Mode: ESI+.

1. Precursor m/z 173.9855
strong (>30%): 173.9846 [C5H4NO4S+ precursor] 132.9578 [C3HO4S+ loss of C2H3N] 155.9741
medium (5-30%): 150.9692 146.9966 128.9866 [C4H3NO2S+•] 84.9574 165.0074 130.9989 126.9895 [C4HNO4+•]
ID: Composition C5H4NO4S+; not identified further. tR 1.9 min.

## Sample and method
Instrument: maXis
Run type: blank
Study: CalTech murine model autism study 1st set
